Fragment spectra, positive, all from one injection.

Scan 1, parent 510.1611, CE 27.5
53.0395 3
55.0187 3
57.0342 2
61.0292 3
65.0393 2
69.0343 9 C4H5O+
71.0499 2
73.0292 4
81.0342 9 C5H5O+
85.0291 23 C4H5O2+
87.0083 11 C3H3O3+
91.0548 100 C7H7+
97.0290 27 C5H5O2+
99.0444 5 C5H7O2+
105.0187 9 C3H5O4+
109.0288 10 C6H5O2+
127.0392 24 C6H7O3+
145.0496 17 C6H9O4+
159.0291 7 C6H7O5+
231.0499 4
245.0812 2
Call: C23H28NO12+; most likely C23H24O12 as [M+NH4]+. No structure assigned.

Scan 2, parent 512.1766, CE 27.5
78.0344 3
81.0342 3
85.0288 2
91.0548 4 C7H7+
93.0703 2
103.0547 7 C8H7+
106.0292 12 C6H4NO+
107.0498 3
109.0285 3
121.0651 12 C8H9O+
123.0444 3
124.0396 32 C6H6NO2+
131.0495 8 C9H7O+
133.0284 3
137.0599 9 C8H9O2+
140.0470 3
148.0519 2
149.0600 19 C9H9O2+
155.0707 2
159.0444 6 C10H7O2+
163.0396 4
165.0548 2
167.0704 100 C9H11O3+
177.0547 41 C10H9O3+
191.0697 3
197.0807 3
209.0811 30 C11H13O4+
227.0915 55 C11H15O5+
250.0711 8 C12H12NO5+
268.0817 29 C12H14NO6+
464.1551 9 C22H26NO10+ (CH4O2 lost)
494.1657 5 C23H28NO11+ (H2O lost)
Call: Composition C23H30NO12+; not identified further.

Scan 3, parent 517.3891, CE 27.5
55.0552 7 C4H7+
67.0551 7 C5H7+
69.0707 6 C5H9+
71.0499 24 C4H7O+
81.0706 14 C6H9+
83.0861 6 C6H11+
85.0655 12 C5H9O+
91.0548 6 C7H7+
93.0704 11 C7H9+
95.0862 17 C7H11+
97.1016 10 C7H13+
105.0704 10 C8H9+
107.0860 36 C8H11+
109.1017 17 C8H13+
119.0860 15 C9H11+
121.1016 15 C9H13+
123.1172 7 C9H15+
125.0964 43 C8H13O+
127.1120 8 C8H15O+
131.0858 5 C10H11+
133.1014 14 C10H13+
135.1171 13 C10H15+
143.1068 100 C8H15O2+
145.1013 10 C11H13+
147.1169 11 C11H15+
159.1170 12 C12H15+
161.1331 7 C12H17+
187.1484 6 C14H19+
189.1638 6 C14H21+
201.1638 13 C15H21+
203.1792 6 C15H23+
421.3469 32 C30H45O+ (C2H8O4 lost)
439.3577 15 C30H47O2+ (C2H6O3 lost)
457.3680 8 C30H49O3+ (C2H4O2 lost)
475.3778 8 C30H51O4+ (C2H2O lost)
517.3901 15 C32H53O5+ precursor
Call: Best ion formula, uncertain: C32H53O5+.

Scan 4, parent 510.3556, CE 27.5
55.0550 4
57.0343 4 C3H5O+
57.0708 37 C4H9+
59.0500 8 C3H7O+
62.0609 28 C2H8NO+
67.0551 6 C5H7+
69.0708 5 C5H9+
71.0863 31 C5H11+
73.0292 5 C3H5O2+
81.0705 6 C6H9+
83.0862 5 C6H11+
85.1018 22 C6H13+
87.0448 2
95.0860 8 C7H11+
97.1019 3
98.9846 5 H4O4P+
109.1013 6 C8H13+
117.0914 3
155.0104 7 C3H8O5P+
198.0531 3
199.2053 3
216.0635 5 C5H15NO6P+
257.2478 3
338.3410 15
369.3364 100 C23H45O3+ (C2H8NO4P lost)
449.3031 7 C23H46O6P+ (C2H7NO lost)
492.3459 4 C25H51NO6P+ (H2O lost)
Call: Level 3: LPE 20:0 | C25H52NO7P | [M+H]+.

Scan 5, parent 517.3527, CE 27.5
55.0187 7 C3H3O+
55.0551 19 C4H7+
67.0550 32 C5H7+
69.0707 31 C5H9+
79.0549 40 C6H7+
81.0706 44 C6H9+
83.0499 7 C5H7O+
83.0862 11 C6H11+
91.0547 32 C7H7+
93.0705 45 C7H9+
95.0496 14 C6H7O+
95.0861 21 C7H11+
97.0653 8 C6H9O+
105.0704 31 C8H9+
107.0497 21 C7H7O+
107.0859 23 C8H11+
109.1017 11 C8H13+
117.0700 12 C9H9+
119.0858 27 C9H11+
121.1016 19 C9H13+
131.0857 9 C10H11+
133.1012 20 C10H13+
135.0804 11 C9H11O+
139.1116 8 C9H15O+
143.0855 7 C11H11+
145.1013 11 C11H13+
147.1170 18 C11H15+
149.0963 10 C10H13O+
159.1167 9 C12H15+
163.1119 9 C11H15O+
171.1177 14 C13H15+
203.1279 10 C10H19O4+
207.1385 15 C13H19O2+
237.1473 7
275.2006 100 C18H27O2+
293.2110 43 C18H29O3+
Call: Composition C31H49O6+; not identified further.

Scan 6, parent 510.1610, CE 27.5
53.0394 3
55.0186 2
61.0291 2
65.0393 3
69.0343 8 C4H5O+
71.0499 2
73.0291 3
81.0341 9 C5H5O+
81.0704 2
85.0291 19 C4H5O2+
87.0083 9 C3H3O3+
91.0548 100 C7H7+
97.0289 17 C5H5O2+
99.0448 5 C5H7O2+
105.0186 7 C3H5O4+
109.0288 7 C6H5O2+
127.0392 14 C6H7O3+
129.0187 2
145.0495 10 C6H9O4+
149.0234 3
159.0286 5 C6H7O5+
165.0910 4 C10H13O2+
167.0337 3
179.0341 4
191.0340 3
233.0440 2
245.0448 4 C13H9O5+
251.0700 3
269.0808 12 C16H13O4+
293.0815 5
311.0919 5 C18H15O5+ (C5H13NO7 lost)
335.0914 14 C20H15O5+ (C3H13NO7 lost)
353.1008 9
439.1029 7 C23H19O9+ (H9NO3 lost)
457.1119 3
Call: C23H28NO12+; most likely C23H24O12 as [M+NH4]+. No structure assigned.

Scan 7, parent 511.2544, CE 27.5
67.0551 6 C5H7+
69.0343 8 C4H5O+
79.0549 8 C6H7+
81.0706 11 C6H9+
85.0291 39 C4H5O2+
91.0548 24 C7H7+
93.0704 11 C7H9+
95.0861 7 C7H11+
97.0292 9 C5H5O2+
105.0703 15 C8H9+
107.0858 10 C8H11+
117.0703 8 C9H9+
119.0860 8 C9H11+
127.0392 11 C6H7O3+
129.0698 7 C10H9+
131.0856 15 C10H11+
143.0854 9 C11H11+
145.0495 9 C6H9O4+
145.1013 8 C11H13+
155.0854 7 C12H11+
157.1017 8 C12H13+
163.0394 12 C9H7O3+
169.1009 7 C13H13+
181.1012 7 C14H13+
183.1172 6 C14H15+
193.1015 6 C15H13+
195.1169 8 C15H15+
197.1325 6 C15H17+
207.1174 7 C16H15+
209.1320 6 C16H17+
249.1645 8 C19H21+
267.1741 9 C19H23O+
295.1694 31
313.1798 83 C20H25O3+ (C6H14O7 lost)
331.1906 100 C20H27O4+ (C6H12O6 lost)
349.2003 7
Call: Composition C26H39O10+; not identified further.

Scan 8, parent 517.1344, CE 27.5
79.0549 2
89.0392 11 C7H5+
107.0495 2
117.0338 12 C8H5O+
135.0442 20 C8H7O2+
145.0286 14 C9H5O2+
163.0391 100 C9H7O3+
184.0734 2
319.0812 2
Call: [M+H]+ of C25H24O12: Isochlorogenic acid A, O=C(C=Cc1ccc(O)c(O)c1)OC1CC(O)(C(=O)O)CC(OC(=O)C=Cc2ccc(O)c(O)c2)C1O, or an isomer much like it.
Structure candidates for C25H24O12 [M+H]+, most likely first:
0.42 Isochlorogenic acid A, O=C(C=Cc1ccc(O)c(O)c1)OC1CC(O)(C(=O)O)CC(OC(=O)C=Cc2ccc(O)c(O)c2)C1O
0.17 3,4-di-O-caffeoylquinic acid, O=C(C=Cc1ccc(O)c(O)c1)OC1CC(O)(C(=O)O)CC(O)C1OC(=O)C=Cc1ccc(O)c(O)c1
0.13 Cynarin, O=C(C=Cc1ccc(O)c(O)c1)OC1CC(OC(=O)C=Cc2ccc(O)c(O)c2)(C(=O)O)CC(O)C1O
0.06 1,4-Dicaffeoylquinic acid, O=C(C=Cc1ccc(O)c(O)c1)OC1C(O)CC(OC(=O)C=Cc2ccc(O)c(O)c2)(C(=O)O)CC1O
0.22 not listed

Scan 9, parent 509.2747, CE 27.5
55.0551 77 C4H7+
67.0550 100 C5H7+
69.0707 25 C5H9+
79.0550 86 C6H7+
81.0341 52 C5H5O+
81.0706 81 C6H9+
83.0862 51 C6H11+
91.0548 63 C7H7+
93.0704 73 C7H9+
95.0497 62 C6H7O+
95.0859 45 C7H11+
97.0290 29 C5H5O2+
97.1018 87 C7H13+
105.0703 45 C8H9+
107.0495 43 C7H7O+
107.0860 70 C8H11+
109.0652 47 C7H9O+
109.1015 36 C8H13+
119.0860 40 C9H11+
121.0650 40 C8H9O+
121.1016 40 C9H13+
125.0964 75 C8H13O+
131.0859 34 C10H11+
133.1013 29 C10H13+
135.0807 26 C9H11O+
139.0391 33 C7H7O3+
145.1011 28 C11H13+
163.1117 32 C11H15O+
189.1122 58 C9H17O4+
219.1382 70 C14H19O2+
227.1277 54 C12H19O4+
367.2277 34 C24H31O3+ (C3H10O6 lost)
385.2372 37 C24H33O4+ (C3H8O5 lost)
459.2736 51
477.2853 33
491.2615 51
Call: Composition C27H41O9+; not identified further.

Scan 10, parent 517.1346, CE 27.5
72.0816 2
89.0392 10 C7H5+
107.0497 2
117.0338 10 C8H5O+
135.0442 18 C8H7O2+
145.0285 13 C9H5O2+
151.0393 5 C8H7O3+
163.0390 100 C9H7O3+
165.0548 3
205.0496 11 C11H9O4+
206.0575 14 C11H10O4+•
217.0496 5 C12H9O4+
219.1014 6 C13H15O3+
235.0601 69 C12H11O5+
259.0603 5 C14H11O5+
301.0712 3
319.0817 2
337.0918 10 C16H17O8+ (C9H8O4 lost)
355.1023 13 C16H19O9+ (C9H6O3 lost)
517.1328 9 C25H25O12+ precursor
Call: C25H25O12+; most likely C25H24O12 as [M+H]+. No structure assigned.

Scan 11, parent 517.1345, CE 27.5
89.0392 10 C7H5+
107.0496 2
117.0339 11 C8H5O+
135.0442 20 C8H7O2+
145.0285 14 C9H5O2+
163.0390 100 C9H7O3+
319.0811 4
499.1235 3
Call: [M+H]+ of C25H24O12: Isochlorogenic acid A, O=C(C=Cc1ccc(O)c(O)c1)OC1CC(O)(C(=O)O)CC(OC(=O)C=Cc2ccc(O)c(O)c2)C1O, or an isomer much like it. Likely class: Organooxygen compounds.
Structure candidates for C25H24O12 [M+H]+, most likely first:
0.42 Isochlorogenic acid A, O=C(C=Cc1ccc(O)c(O)c1)OC1CC(O)(C(=O)O)CC(OC(=O)C=Cc2ccc(O)c(O)c2)C1O
0.17 3,4-di-O-caffeoylquinic acid, O=C(C=Cc1ccc(O)c(O)c1)OC1CC(O)(C(=O)O)CC(O)C1OC(=O)C=Cc1ccc(O)c(O)c1
0.13 Cynarin, O=C(C=Cc1ccc(O)c(O)c1)OC1CC(OC(=O)C=Cc2ccc(O)c(O)c2)(C(=O)O)CC(O)C1O
0.06 1,4-Dicaffeoylquinic acid, O=C(C=Cc1ccc(O)c(O)c1)OC1C(O)CC(OC(=O)C=Cc2ccc(O)c(O)c2)(C(=O)O)CC1O
0.22 not listed

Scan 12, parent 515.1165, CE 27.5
67.0549 1 C5H7+
69.0344 2 C4H5O+
79.0549 2 C6H7+
81.0342 2 C5H5O+
81.0704 3 C6H9+
91.0548 11 C7H7+
93.0705 2 C7H9+
95.0862 1 C7H11+
97.0288 3 C5H5O2+
97.0652 1 C6H9O+
105.0702 2 C8H9+
107.0860 2 C8H11+
119.0860 2 C9H11+
121.0653 1 C8H9O+
123.0444 1 C7H7O2+
131.0474 1 C7H8NaO+
133.1014 2 C10H13+
139.0390 2 C7H7O3+
147.0440 3 C9H7O2+
163.0388 4 C9H7O3+
163.1113 2 C11H15O+
177.0547 2 C10H9O3+
185.0427 1 C6H10NaO5+
227.0524 2 C8H12NaO6+
245.0635 2 C8H14NaO7+
249.0522 7 C14H10NaO3+
267.0627 11 C14H12NaO4+
271.0425 6 C9H12NaO8+
289.0532 7 C9H14NaO9+
363.0685 2 C15H16NaO9+ (C8H8O3 lost)
389.0494 1 C16H14NaO10+ (C7H10O2 lost)
407.0587 9 C16H16NaO11+ (C7H8O lost)
427.1374 2 C21H24NaO8+ (C2O4 lost)
429.1168 3 C20H22NaO9+ (C3H2O3 lost)
471.1267 23 C22H24NaO10+ (CO2 lost)
515.1165 100 C23H24NaO12+ precursor
Call: C23H24NaO12+; most likely C23H24O12 as [M+Na]+. No structure assigned.
Structure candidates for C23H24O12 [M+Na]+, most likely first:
0.16 O=C(O)CC(=O)OCC1OC(Oc2cccc(O)c2C(=O)OCc2ccccc2)C(O)C(O)C1O (in silico)
0.84 not listed

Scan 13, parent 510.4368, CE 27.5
57.0343 3
57.0708 100 C4H9+
59.0500 43 C3H7O+
69.0706 2
71.0863 71 C5H11+
81.0704 2
83.0862 4
85.1019 57 C6H13+
87.0446 2
89.0603 12
95.0860 3
99.1173 13 C7H15+
101.0963 5 C6H13O+
107.0862 3
113.1329 5 C8H17+
117.0914 13 C6H13O2+
147.1018 5 C7H15O3+
155.1798 10 C11H23+
205.1438 3
213.2216 19 C14H29O+
251.1886 2
254.2481 2
271.2632 23 C17H35O2+
493.4085 4
Call: C27H60NO7+; most likely C27H56O7 as [M+NH4]+. No structure assigned.
Structure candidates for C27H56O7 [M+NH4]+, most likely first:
0.22 CCCCCCCCCCCOCC(C)OCC(C)OCC(C)OCC(C)OCCOCCO (in silico)
0.78 not listed

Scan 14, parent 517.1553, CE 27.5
85.0290 5
97.0288 2 C5H5O2+
163.0391 6 C9H7O3+
189.0547 14 C11H9O3+
193.0495 7 C10H9O4+
203.0707 8 C12H11O3+
205.0496 96 C11H9O4+
206.0575 7
217.0496 16 C12H9O4+
227.0703 2
229.0496 3 C13H9O4+
231.0288 2 C12H7O5+
231.0651 22 C13H11O4+
235.0601 100 C12H11O5+
245.0809 11 C14H13O4+
255.0652 5 C15H11O4+
259.0603 43 C14H11O5+
271.0600 12
273.0749 2
283.0603 12
289.0708 29 C15H13O6+
301.0708 20
319.0814 18 C16H15O7+ (C6H14O7 lost)
337.0916 30 C16H17O8+ (C6H12O6 lost)
355.1022 23 C16H19O9+ (C6H10O5 lost)
Call: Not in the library, but it fragments like a known compound (O=c1ccc2c(O)c(C3OC(CO)C(O)C(O)C3O)c(O)c(OC3OC(CO)C(O)C(O)C3O)c2o1) offset by -1.9793 = +CH2 -O. So [M+H]+ of C22H28O14. Treat the relationship as a lead only.

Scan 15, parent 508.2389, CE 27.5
91.0548 3
93.0704 5 C7H9+
103.0547 3
121.0651 100 C8H9O+
138.0914 34
152.0567 2
163.0391 3
Call: The ion is best explained as C22H38NO12+.

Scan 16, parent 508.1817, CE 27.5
91.0548 6 C7H7+
97.0289 100 C5H5O2+
106.0291 5
124.0396 6
220.0605 25 C11H10NO4+
238.0709 4 C11H12NO5+
400.1239 9 C17H22NO10+ (C7H8O lost)
Call: Level 4: C24H30NO11+.

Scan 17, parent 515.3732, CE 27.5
55.0551 30 C4H7+
67.0551 39 C5H7+
69.0706 23 C5H9+
71.0498 22 C4H7O+
79.0551 43 C6H7+
81.0706 60 C6H9+
91.0547 41 C7H7+
93.0705 67 C7H9+
95.0862 100 C7H11+
105.0703 71 C8H9+
107.0859 100 C8H11+
109.1017 46 C8H13+
119.0859 84 C9H11+
121.1015 63 C9H13+
123.1172 26 C9H15+
125.0964 23 C8H13O+
131.0854 45 C10H11+
133.1014 83 C10H13+
135.1168 36 C10H15+
143.0857 24 C11H11+
145.1014 72 C11H13+
147.1168 73 C11H15+
149.1326 26 C11H17+
157.1016 39 C12H13+
159.1169 69 C12H15+
161.1329 40 C12H17+
171.1168 22 C13H15+
173.1326 30 C13H17+
175.1482 23 C13H19+
203.1431 52 C14H19O+
205.1589 27 C14H21O+
233.1904 27 C16H25O+
313.2527 88 C22H33O+
419.3321 49 C30H43O+ (C2H8O4 lost)
437.3428 70 C30H45O2+ (C2H6O3 lost)
515.3737 56 C32H51O5+ precursor
Call: Composition C32H51O5+; not identified further.

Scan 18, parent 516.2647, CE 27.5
55.0186 4 C3H3O+
55.0551 22 C4H7+
57.0344 10 C3H5O+
59.0500 47 C3H7O+
67.0551 54 C5H7+
69.0343 5 C4H5O+
69.0707 5 C5H9+
79.0549 10 C6H7+
81.0342 5 C5H5O+
81.0705 16 C6H9+
83.0862 10 C6H11+
85.0291 17 C4H5O2+
87.0448 7 C4H7O2+
91.0549 6 C7H7+
93.0705 4 C7H9+
95.0860 9 C7H11+
97.0288 6 C5H5O2+
97.1017 17 C7H13+
107.0858 8 C8H11+
109.1016 54 C8H13+
117.0914 13 C6H13O2+
119.0858 6 C9H11+
124.0399 5
125.0963 22 C8H13O+
127.0393 4 C6H7O3+
143.1068 5 C8H15O2+
155.1067 9 C9H15O2+
163.0392 12 C9H7O3+
163.1128 4 C11H15O+
173.1174 39 C9H17O3+
229.1436 100 C12H21O4+
251.1854 50 C12H27O5+
301.1636 5
319.1750 18 C15H27O7+ (C6H15NO6 lost)
463.2166 6
484.1994 5
Call: C21H42NO13+; most likely C21H38O13 as [M+NH4]+. No structure assigned.

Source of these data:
Study organism: Coffea arabica
Instrument: Q Exactive
Title: Reference metabolome of Coffea arabica, several tissues, redundant spectra removed
